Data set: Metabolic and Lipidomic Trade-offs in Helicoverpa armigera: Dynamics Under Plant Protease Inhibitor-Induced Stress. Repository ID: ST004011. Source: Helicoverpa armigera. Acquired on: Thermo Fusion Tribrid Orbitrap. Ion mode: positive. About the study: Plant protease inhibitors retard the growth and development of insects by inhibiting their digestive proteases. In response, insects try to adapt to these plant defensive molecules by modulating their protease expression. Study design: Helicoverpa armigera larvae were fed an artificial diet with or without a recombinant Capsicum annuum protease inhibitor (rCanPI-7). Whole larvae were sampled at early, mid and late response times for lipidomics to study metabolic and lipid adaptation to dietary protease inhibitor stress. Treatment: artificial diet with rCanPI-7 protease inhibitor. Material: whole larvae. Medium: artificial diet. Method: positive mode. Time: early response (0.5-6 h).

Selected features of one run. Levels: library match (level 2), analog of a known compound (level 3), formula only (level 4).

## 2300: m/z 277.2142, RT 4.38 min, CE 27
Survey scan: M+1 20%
top (60-100%): [81.069 [C6H9+]	93.069 [C7H9+]	107.085 [C8H11+]	135.116 [C10H15+]	277.214 [C18H29O2+ precursor]]
high (25-60%): [79.054 [C6H7+]	93.887	95.048 [C6H7O+]	95.085 [C7H11+]	105.069 [C8H9+]	109.100 [C8H13+]	119.085 [C9H11+]	121.101 [C9H13+]	133.100 [C10H13+]	147.116 [C11H15+]	149.131 [C11H17+]	161.131 [C12H17+]]
Composition C18H29O2+; not identified further. Estimated probability 1.00.

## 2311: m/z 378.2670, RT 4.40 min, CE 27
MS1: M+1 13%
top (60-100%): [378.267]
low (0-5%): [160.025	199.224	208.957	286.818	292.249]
Unassigned.

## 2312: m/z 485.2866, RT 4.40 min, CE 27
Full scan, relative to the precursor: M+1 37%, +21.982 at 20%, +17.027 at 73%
top (60-100%): [133.100 [C10H13+]]
mid (5-25%): [149.095 [C10H13O+]]
low (0-5%): [85.064	89.059	91.054 [C7H7+]	95.085	109.064	111.080 [C7H11O+]	127.075	147.079 [C10H11O+]	151.144	153.090 [C9H13O2+]	171.100	184.072	280.888	288.920	407.085	417.259]
[M+H]+ of C29H40O6; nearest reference CCCc1ccc(C2OC(C(O)CO)C3OC(c4ccc(CCC)cc4)OC(CCC)C3O2)cc1, or a close isomer. (Benzenoids > Benzene and substituted derivatives)

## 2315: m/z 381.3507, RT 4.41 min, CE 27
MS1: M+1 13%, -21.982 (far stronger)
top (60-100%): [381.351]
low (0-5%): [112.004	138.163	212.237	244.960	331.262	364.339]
Not annotated.

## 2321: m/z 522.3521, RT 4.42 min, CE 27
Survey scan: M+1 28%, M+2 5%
top (60-100%): [184.072 [C5H15NO4P+]]
mid (5-25%): [104.106 [C5H14NO+]	504.341 [C26H51NO6P+]	522.352 [C26H53NO7P+ precursor]]
low (0-5%): [86.096]
Composition C26H53NO7P+; not identified further. Class: Glycerophospholipids. Estimated probability 1.00.

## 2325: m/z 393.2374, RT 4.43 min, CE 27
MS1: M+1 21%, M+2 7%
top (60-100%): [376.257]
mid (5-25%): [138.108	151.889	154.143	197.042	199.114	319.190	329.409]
No confident match or formula.

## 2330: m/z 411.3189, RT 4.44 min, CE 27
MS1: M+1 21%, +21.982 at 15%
top (60-100%): [130.049 [C5H8NO3+]]
high (25-60%): [129.065 [C5H9N2O2+]	147.075 [C5H11N2O3+]]
mid (5-25%): [83.060 [C4H7N2+]	84.044 [C4H6NO+]	101.070 [C4H9N2O+]	265.251 [C18H33O+]	282.277 [C18H36NO+]]
low (0-5%): [81.069	83.085	90.976	95.085 [C7H11+]	102.055	109.100	133.064	135.116 [C10H15+]	247.241	343.220]
Ion C23H43N2O4+, likely [M+H]+ of C23H42N2O4; structure open. Class: Carboxylic acids and derivatives. Estimated probability 0.97.

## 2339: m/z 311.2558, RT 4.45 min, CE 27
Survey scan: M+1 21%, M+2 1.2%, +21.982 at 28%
top (60-100%): [81.069 [C6H9+]	95.085 [C7H11+]	109.101 [C8H13+]	135.116 [C10H15+]	183.137 [C11H19O2+]	279.230 [C18H31O2+]]
high (25-60%): [93.069 [C7H9+]	97.101 [C7H13+]	107.085 [C8H11+]	121.100 [C9H13+]	123.116 [C9H15+]	125.095 [C8H13O+]	141.126 [C9H17O+]	147.116 [C11H15+]	153.126 [C10H17O+]	209.116	261.219 [C18H29O+]]
mid (5-25%): [243.209 [C18H27+]]
Composition C19H35O3+; not identified further. Estimated probability 1.00.

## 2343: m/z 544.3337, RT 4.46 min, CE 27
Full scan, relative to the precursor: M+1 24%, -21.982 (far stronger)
top (60-100%): [485.261 [C23H43NaO7P+]]
high (25-60%): [104.106 [C5H14NO+]	146.981 [C2H5NaO4P+]	544.334 [C26H52NNaO7P+ precursor]]
mid (5-25%): [86.096 [C5H12N+]	339.287	471.139]
low (0-5%): [86.098	90.976	214.162	298.030	329.718	361.269	371.219	377.227	403.153	408.909	471.099]
Lipid LPC 18:1 (C26H52NO7P, [M+Na]+), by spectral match.

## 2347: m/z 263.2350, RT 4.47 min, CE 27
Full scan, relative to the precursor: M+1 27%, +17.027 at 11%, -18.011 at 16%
top (60-100%): [81.069 [C6H9+]	95.085 [C7H11+]	109.101 [C8H13+]]
high (25-60%): [93.069 [C7H9+]	121.100 [C9H13+]	133.100 [C10H13+]	147.116 [C11H15+]	245.224 [C18H29+]	263.235 [C18H31O+ precursor]]
mid (5-25%): [83.085 [C6H11+]	97.101 [C7H13+]	105.069 [C8H9+]	107.085 [C8H11+]	119.084 [C9H11+]	123.116 [C9H15+]	149.131 [C11H17+]	161.131 [C12H17+]	163.147 [C12H19+]]
Composition C18H31O+; not identified further. Class: Fatty Acyls. Estimated probability 1.00.

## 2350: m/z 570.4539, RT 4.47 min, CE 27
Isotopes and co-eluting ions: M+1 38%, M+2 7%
top (60-100%): [89.059 [C4H9O2+]	133.085 [C6H13O3+]]
high (25-60%): [177.111 [C8H17O4+]	371.224 [C16H35O9+]]
mid (5-25%): [221.136 [C10H21O5+]	511.275]
low (0-5%): [82.931	86.971	107.989	173.920	286.831	387.036	465.233	515.593]
Ion C29H64NO9+, likely [M+NH4]+ of C29H60O9; structure open. Class: Organooxygen compounds. Estimated probability 0.93.
Structure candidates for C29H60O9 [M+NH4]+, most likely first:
- 26% CCCCCCCCCCCC(C)OCCOCCOCCOCCOCCOCCOCCOCCO
- 14% CCCCCCCCCCCCCOCCOCCOCCOCCOCCOCCOCCOCCO
- 4% CCCCCCCCCCC(CC)OCCOCCOCCOCCOCCOCCOCCOCCO (in silico)
- 3% CCCCCCC(CCCCCC)OCCOCCOCCOCCOCCOCCOCCOCCO (in silico)
- 53% something else

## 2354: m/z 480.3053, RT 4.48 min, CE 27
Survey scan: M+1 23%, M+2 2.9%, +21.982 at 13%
top (60-100%): [339.287 [C21H39O3+]]
low (0-5%): [81.069	83.085	95.085	97.101	109.100	121.100	135.116	247.240	265.251	308.293	451.295]
Composition C23H47NO7P+; not identified further. Class: Glycerophospholipids. Estimated probability 1.00.

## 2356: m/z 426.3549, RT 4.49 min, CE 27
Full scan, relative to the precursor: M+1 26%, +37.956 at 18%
top (60-100%): [85.028 [C4H5O2+]	426.355 [C25H48NO4+ precursor]]
mid (5-25%): [367.282 [C22H39O4+]]
low (0-5%): [87.043	89.059	95.085 [C7H11+]	127.877	133.085	135.116 [C10H15+]	144.101 [C7H14NO2+]	189.111	247.240 [C18H31+]	265.250 [C18H33O+]	283.188 [C16H27O4+]	283.260	408.761]
C25H47NO4, seen as [M+H]+: CAR 18:1. Belongs to acylcarnitine.

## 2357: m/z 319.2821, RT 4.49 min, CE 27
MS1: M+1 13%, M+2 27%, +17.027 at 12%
top (60-100%): [103.075 [C5H11O2+]]
high (25-60%): [85.101 [C6H13+]]
mid (5-25%): [83.085 [C6H11+]	85.895	89.059	93.007	97.100 [C7H13+]	300.766]
Ion C18H39O4+, likely [M+H]+ of C18H38O4; structure open. Estimated probability 0.95.
Structure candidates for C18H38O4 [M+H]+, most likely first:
- 11% 1-[2-[2-(2-methoxyethoxy)ethoxy]ethoxy]undecane, CCCCCCCCCCCOCCOCCOCCOC
- 89% something else

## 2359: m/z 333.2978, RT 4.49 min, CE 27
top (60-100%): [85.101 [C6H13+]]
mid (5-25%): [80.947	89.059	99.116 [C7H15+]	114.095	117.090 [C6H13O2+]	135.002	148.806	167.023]
Ion C19H41O4+, likely [M+H]+ of C19H40O4; structure open. Estimated probability 0.94.
Structure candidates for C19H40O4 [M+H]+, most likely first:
- 26% 1-[1-(1-decoxypropan-2-yloxy)propan-2-yloxy]propan-2-ol, CCCCCCCCCCOCC(C)OCC(C)OCC(C)O
- 11% 2-[2-(2-tridecoxyethoxy)ethoxy]ethanol, CCCCCCCCCCCCCOCCOCCOCCO
- 3% CC(CO)OCC(C)OCC(C)OC(C)(C)C(C)CC(C)(C)C
- 60% something else

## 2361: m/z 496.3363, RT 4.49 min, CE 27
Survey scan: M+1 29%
top (60-100%): [184.072 [C5H15NO4P+]]
high (25-60%): [496.343]
mid (5-25%): [89.059	104.106 [C5H14NO+]	133.085	283.173	478.328 [C24H49NO6P+]]
low (0-5%): [86.096 [C5H12N+]	163.015	165.858	177.111	313.271 [C19H37O3+]	403.739	405.754]
LPC 16:0, C24H51NO7P, [M]+ (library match).

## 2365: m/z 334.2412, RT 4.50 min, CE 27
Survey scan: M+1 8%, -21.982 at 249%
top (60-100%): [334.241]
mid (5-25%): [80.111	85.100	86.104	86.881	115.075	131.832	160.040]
Unknown.

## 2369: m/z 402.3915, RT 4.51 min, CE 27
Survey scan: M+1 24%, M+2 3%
top (60-100%): [402.391 [C24H52NO3+ precursor]]
mid (5-25%): [340.355 [C22H46NO+]]
low (0-5%): [88.075	384.381 [C24H50NO2+]]
Ion C24H52NO3+, likely [M+H]+ of C24H51NO3; structure open. Class: Organonitrogen compounds. Estimated probability 0.95.
Structure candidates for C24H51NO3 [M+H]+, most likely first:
- 49% 2-[2-(2-hydroxyethoxy)ethyl-octadecylamino]ethanol, CCCCCCCCCCCCCCCCCCN(CCO)CCOCCO
- 51% something else

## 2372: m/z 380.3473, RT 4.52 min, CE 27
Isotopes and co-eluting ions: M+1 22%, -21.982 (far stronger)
top (60-100%): [380.347 [C22H47NNaO2+ precursor]]
low (0-5%): [89.059	95.085 [C7H11+]	133.085	195.121	282.276 [C18H36NO+]	363.334]
Composition C22H47NNaO2+; not identified further. This ion alone may not settle the call. Estimated probability 0.91.

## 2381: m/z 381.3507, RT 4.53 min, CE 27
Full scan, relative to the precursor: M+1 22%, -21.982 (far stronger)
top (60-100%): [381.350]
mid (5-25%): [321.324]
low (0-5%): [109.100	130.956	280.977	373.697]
Unassigned.

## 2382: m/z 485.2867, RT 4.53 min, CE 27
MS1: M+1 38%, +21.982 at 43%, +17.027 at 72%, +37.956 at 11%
top (60-100%): [133.100 [C10H13+]]
low (0-5%): [87.012	91.054 [C7H7+]	102.142	111.080 [C7H11O+]	147.079 [C10H11O+]	149.095 [C10H13O+]	153.090 [C9H13O2+]	171.100	184.073	186.843	280.253	406.448	468.490	479.229]
Level 3: C29H40O6 | [M+H]+ | CCCc1ccc(C2OC(C(O)CO)C3OC(c4ccc(CCC)cc4)OC(CCC)C3O2)cc1 or isomer

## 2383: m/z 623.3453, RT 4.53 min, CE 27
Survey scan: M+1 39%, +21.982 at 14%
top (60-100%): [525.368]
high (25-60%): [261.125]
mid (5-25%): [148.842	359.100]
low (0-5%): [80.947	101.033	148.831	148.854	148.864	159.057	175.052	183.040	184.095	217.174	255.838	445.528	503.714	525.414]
No annotation.

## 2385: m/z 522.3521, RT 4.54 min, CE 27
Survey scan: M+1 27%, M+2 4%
top (60-100%): [184.072 [C5H15NO4P+]]
mid (5-25%): [104.106 [C5H14NO+]	504.341 [C26H51NO6P+]	522.352 [C26H53NO7P+ precursor]]
low (0-5%): [86.096	258.108 [C8H21NO6P+]	339.287 [C21H39O3+]]
C26H52NO7P, seen as [M+H]+: LPC 18:1.

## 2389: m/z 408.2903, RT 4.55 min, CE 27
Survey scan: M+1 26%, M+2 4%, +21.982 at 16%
top (60-100%): [81.069 [C6H9+]	136.042 [C4H10NO2S+]]
high (25-60%): [95.085 [C7H11+]	107.085 [C8H11+]	109.101 [C8H13+]	121.100 [C9H13+]	123.116 [C9H15+]	135.116 [C10H15+]	149.132 [C11H17+]]
mid (5-25%): [89.059	93.069 [C7H9+]	97.100 [C7H13+]	119.015 [C4H7O2S+]	137.132 [C10H17+]	147.116 [C11H15+]	163.147 [C12H19+]	195.121	217.193 [C16H25+]]
Ion C24H42NO2S+, likely [M+H]+ of C24H41NO2S; structure open. Class: Prenol lipids. Estimated probability 0.96.
Structure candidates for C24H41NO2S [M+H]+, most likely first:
- 37% COC(=O)C(N)CSCC=C(C)CCC=C(C)CCC=C(C)CCC=C(C)C
- 4% COC(=O)C(CS)NCC=C(C)CCC=C(C)CCC=C(C)CCC=C(C)C
- 3% COC(=O)C(N)CSC(C=C(C)CCC=C(C)C)CC=C(C)CCC=C(C)C
- 56% something else

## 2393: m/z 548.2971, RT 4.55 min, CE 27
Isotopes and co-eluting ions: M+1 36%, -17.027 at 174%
top (60-100%): [119.085 [C9H11+]]
high (25-60%): [184.072]
mid (5-25%): [104.106 [C5H14NO+]	133.064 [C9H9O+]	263.126]
low (0-5%): [83.049	86.096	107.145	124.999	135.080	235.146	243.100	261.111	397.200	411.178	414.120	530.358	531.269]
Composition C24H48NNaO9P+; not identified further. This ion alone may not settle the call. Estimated probability 0.90.

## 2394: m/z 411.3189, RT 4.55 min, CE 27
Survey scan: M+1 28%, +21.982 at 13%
top (60-100%): [130.049 [C5H8NO3+]]
high (25-60%): [129.065 [C5H9N2O2+]	147.075 [C5H11N2O3+]]
mid (5-25%): [81.069 [C6H9+]	83.060 [C4H7N2+]	84.044 [C4H6NO+]	90.976	101.070 [C4H9N2O+]	102.054 [C4H8NO2+]	121.100 [C9H13+]	265.251 [C18H33O+]	282.276 [C18H36NO+]	343.220]
low (0-5%): [80.947	97.100	133.064	331.368	408.176]
Ion C23H43N2O4+, likely [M+H]+ of C23H42N2O4; structure open. Class: Carboxylic acids and derivatives. Estimated probability 0.96.

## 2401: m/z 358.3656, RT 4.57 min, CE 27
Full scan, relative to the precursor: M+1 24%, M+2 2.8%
top (60-100%): [358.366 [C22H48NO2+ precursor]]
low (0-5%): [88.075	106.086	340.355 [C22H46NO+]]
Composition C22H48NO2+; not identified further. Estimated probability 1.00.

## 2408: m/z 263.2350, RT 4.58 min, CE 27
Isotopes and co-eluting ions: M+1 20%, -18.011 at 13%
top (60-100%): [81.069 [C6H9+]	95.085 [C7H11+]	109.100 [C8H13+]]
high (25-60%): [93.069 [C7H9+]	107.085 [C8H11+]	121.100 [C9H13+]	123.116 [C9H15+]	133.100 [C10H13+]	245.225 [C18H29+]	263.235 [C18H31O+ precursor]]
mid (5-25%): [80.947	83.085 [C6H11+]	97.064 [C6H9O+]	135.116 [C10H15+]	147.116 [C11H15+]	161.131 [C12H17+]	163.146 [C12H19+]	175.147 [C13H19+]]
Composition C18H31O+; not identified further. Class: Fatty Acyls. Estimated probability 1.00.

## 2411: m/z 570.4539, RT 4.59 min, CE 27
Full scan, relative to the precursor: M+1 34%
top (60-100%): [89.059 [C4H9O2+]	133.085 [C6H13O3+]]
high (25-60%): [177.111 [C8H17O4+]	371.225 [C16H35O9+]]
mid (5-25%): [146.981	221.137 [C10H21O5+]	283.173 [C12H27O7+]	511.277]
low (0-5%): [156.897	327.199 [C14H31O8+]	407.287	444.867	458.209	460.705	570.453 [C29H64NO9+ precursor]]
Ion C29H64NO9+, likely [M+NH4]+ of C29H60O9; structure open. Estimated probability 0.95.
Structure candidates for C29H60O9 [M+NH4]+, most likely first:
- 26% CCCCCCCCCCCC(C)OCCOCCOCCOCCOCCOCCOCCOCCO
- 14% CCCCCCCCCCCCCOCCOCCOCCOCCOCCOCCOCCOCCO
- 4% CCCCCCCCCCC(CC)OCCOCCOCCOCCOCCOCCOCCOCCO (in silico)
- 3% CCCCCCC(CCCCCC)OCCOCCOCCOCCOCCOCCOCCOCCO (in silico)
- 53% something else
